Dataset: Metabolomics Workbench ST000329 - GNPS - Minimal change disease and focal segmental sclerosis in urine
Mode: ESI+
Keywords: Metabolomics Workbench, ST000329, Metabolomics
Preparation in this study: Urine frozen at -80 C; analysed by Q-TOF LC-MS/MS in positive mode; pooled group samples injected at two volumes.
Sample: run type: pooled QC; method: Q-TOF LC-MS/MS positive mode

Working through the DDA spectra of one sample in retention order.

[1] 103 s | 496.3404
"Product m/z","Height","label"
"62.8952","43",""
"86.0955","80","C5H12N+"
"89.0589","190",""
"89.0859","39",""
"104.1075","999","C5H14NO+"
"104.1391","145",""
"113.0313","39",""
"136.0450","67",""
"140.0883","74",""
"162.1045","43",""
"184.0711","999",""
"222.2647","78",""
"224.8758","40",""
"229.1568","50","C16H21O+"
"230.1785","39",""
"264.1599","39",""
"296.1462","65",""
"299.9326","43",""
"306.8864","39",""
"313.2672","177",""
"340.3138","43",""
"341.0772","39",""
"361.7710","44",""
"412.7248","39",""
"417.7933","51",""
"433.7704","54",""
"468.4870","43",""
"496.3399","179","C24H51NO7P+ precursor"
Lipid: LPC 16:0 (C24H50NO7P, [M+H]+).

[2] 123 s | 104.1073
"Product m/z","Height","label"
"44.0494","161","C2H6N+ loss of C3H8O"
"45.0345","525",""
"45.0557","653",""
"58.0643","508","C3H8N+ dimethyliminium"
"58.0896","95",""
"60.0815","999","C3H10N+ protonated trimethylamine"
Putatively Choline (C5H14NO, [M]+): C[N+](C)(C)CCO. (Organic nitrogen compounds > Organonitrogen compounds)

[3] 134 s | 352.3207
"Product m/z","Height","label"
"55.0554","426",""
"57.0690","299","C4H9+"
"67.0546","920","C5H7+"
"67.0834","146",""
"69.0366","175",""
"69.0694","683","C5H9+"
"71.0851","157","C5H11+"
"79.0485","131",""
"81.0684","473",""
"81.1066","126",""
"83.0488","239","C5H7O+"
"83.0849","581","C6H11+"
"91.0597","182",""
"93.0680","202",""
"95.0859","789","C7H11+"
"97.1009","269","C7H13+"
"109.1013","999","C8H13+"
"119.0883","106",""
"121.0970","705",""
"122.1058","225",""
"123.1275","132",""
"131.0905","122",""
"135.1135","238",""
"149.1397","122",""
"177.1568","243",""
"179.1768","110",""
"299.2718","108","C22H35+ loss of 2 H2O + NH3"
"335.2924","275","C22H39O2+ loss of NH3"
Ion formula C22H42NO2+; adduct and structure open. (p = 0.98)

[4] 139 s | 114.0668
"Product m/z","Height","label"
"44.0485","999","C2H6N+ loss of C2H2N2O"
"95.8907","41",""
"107.9417","45",""
Ion formula C4H8N3O+; adduct and structure open. (p = 0.99).
Possible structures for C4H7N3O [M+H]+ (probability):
Creatinine, CN1CC(=O)NC1=N (13%)
not listed (87%)

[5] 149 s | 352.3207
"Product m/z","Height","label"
"55.0558","83",""
"57.0376","63",""
"57.0681","71",""
"67.0533","137","C5H7+"
"69.0717","256",""
"69.1002","47",""
"71.0502","52",""
"79.0520","145",""
"81.0721","157",""
"83.1108","54",""
"93.0696","208","C7H9+"
"95.0857","999","C7H11+"
"95.1325","92",""
"107.0826","49",""
"109.0906","100",""
"119.0894","136",""
"126.8756","58",""
"127.1083","154",""
"135.1223","136",""
"141.1243","59",""
"149.1417","50",""
"161.1276","159",""
"164.1830","49",""
"175.8634","49",""
"299.1270","46",""
"302.7739","74",""
"307.6814","49",""
Ion formula C22H42NO2+; adduct and structure open. (p = 0.99)

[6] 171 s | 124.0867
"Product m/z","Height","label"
"42.0338","999","C2H4N+ loss of C4H6N2"
"81.0769","104",""
"83.0568","384",""
"83.0857","84",""
"108.1030","79",""
Ion formula C6H10N3+; adduct and structure open. Class: Organonitrogen compounds. (p = 1.00)

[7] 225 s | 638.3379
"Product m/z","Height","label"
"57.0836","30",""
"179.9225","24",""
"213.1635","40",""
"215.1438","67",""
"223.0486","124","C4H17O6P2+"
"223.0825","31",""
"243.1783","48",""
"271.2054","162","C19H27O+"
"279.1112","258","C8H25O6P2+"
"305.1706","46",""
"335.1802","310",""
"377.0891","22",""
"397.0598","42","C17H19O7P2+"
"433.1650","40","C23H31O4P2+"
"453.1263","205",""
"453.2338","27",""
"454.1360","53",""
"470.9521","33",""
"509.1817","904","C25H35O7P2+ loss of C8H19N"
"565.2411","575",""
"565.6307","21",""
"565.9932","22",""
"567.4424","26",""
"621.3076","999","C33H51O7P2+ loss of NH3"
"621.5164","30",""
"622.1836","26",""
"622.3116","71",""
"622.4946","23",""
Ion formula C33H54NO7P2+; adduct and structure open. (p = 0.90)

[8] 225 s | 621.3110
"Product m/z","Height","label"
"57.0727","35",""
"83.0479","34","C5H7O+"
"145.1930","30",""
"197.1303","28","C8H22O3P+"
"213.1658","88",""
"215.1400","68",""
"223.0502","279","C11H12O3P+"
"227.0543","27",""
"241.0603","84","C11H14O4P+"
"241.1909","34",""
"261.3206","25",""
"271.2035","185","C19H27O+"
"271.2550","48",""
"279.1148","401",""
"297.1179","25",""
"335.1798","233","C26H23+"
"335.2493","39",""
"377.2190","24",""
"397.0552","67",""
"424.1254","25",""
"433.1603","36",""
"453.1238","274",""
"454.1338","45",""
"509.1847","689","C25H35O7P2+ loss of C8H16"
"512.0306","25",""
"565.2516","178",""
"566.9931","33",""
"621.3103","999","C33H51O7P2+ precursor"
Likely formula C33H50O7P2 ([M+H]+, ion C33H51O7P2+). Class: Benzene and substituted derivatives. (p = 0.92).
Possible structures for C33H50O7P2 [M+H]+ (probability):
CC(C)(C)c1ccc(OP2OCC3(CO2)COP(=O)(Oc2ccc(C(C)(C)C)cc2C(C)(C)C)OC3)c(C(C)(C)C)c1 (30%)
CC(C)(C)c1ccc(OP2(=O)OCC3(CO2)COP(=O)(c2ccc(C(C)(C)C)cc2C(C)(C)C)OC3)c(C(C)(C)C)c1 (in silico) (4%)
not listed (66%)

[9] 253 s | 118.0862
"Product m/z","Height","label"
"44.0577","64",""
"58.0648","999","C3H8N+ loss of C2H4O2"
"64.0294","78",""
Ion formula C5H12NO2+; adduct and structure open. (p = 1.00)

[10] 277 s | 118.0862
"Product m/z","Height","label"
"58.0657","999","C3H8N+ loss of C2H4O2"
"58.9986","64",""
"59.0756","138",""
"69.8846","113",""
"118.0858","294","C5H12NO2+ precursor"
Ion formula C5H12NO2+; adduct and structure open. (p = 1.00)

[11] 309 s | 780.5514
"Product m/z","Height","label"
"71.0770","10",""
"71.0962","5",""
"79.0524","7",""
"81.0692","15",""
"86.0962","82","C5H12N+"
"111.0811","10",""
"146.9801","87",""
"184.0731","11",""
"184.7802","7",""
"281.2695","7",""
"465.2230","12",""
"478.3365","9",""
"478.3831","6",""
"524.3031","9",""
"575.4984","40",""
"597.4824","213",""
"597.6867","5",""
"598.5083","7",""
"619.8926","6",""
"622.3298","7",""
"721.4779","391","C39H71NaO8P+ loss of C3H9N"
"721.7191","10",""
"721.7836","5",""
"722.4774","18",""
"723.3809","6",""
"723.8372","5",""
"759.5807","7",""
"780.5515","999","C42H80NNaO8P+ precursor"
Likely formula C42H80NO8P ([M+Na]+, ion C42H80NNaO8P+). Class: Glycerophospholipids. (p = 0.94)

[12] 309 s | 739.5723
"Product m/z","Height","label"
"60.0539","34",""
"60.0730","11",""
"86.0961","89","C5H12N+"
"109.1001","26",""
"307.2695","9",""
"320.9201","11",""
"370.2899","17",""
"453.4932","11",""
"534.7363","10",""
"556.5031","316","C35H67NNaO2+ loss of C5H14NO4P"
"556.5632","54","C35H74NO3+ loss of C5H7NNaO3P"
"556.6547","24",""
"556.9537","10",""
"557.5067","33",""
"558.8727","11",""
"643.4026","9",""
"680.1475","15",""
"680.3976","15",""
"680.4954","812","C37H72NNaO6P+ loss of C3H9N"
"680.7151","28",""
"680.8687","14",""
"680.9452","15",""
"681.4982","59",""
"681.6981","12",""
"683.1650","17",""
"683.5692","12",""
"684.0204","23",""
"739.5708","999","C40H81N2NaO6P+ precursor"
Likely formula C40H81N2O6P ([M+Na]+, ion C40H81N2NaO6P+). Class: Sphingolipids. (p = 0.92)
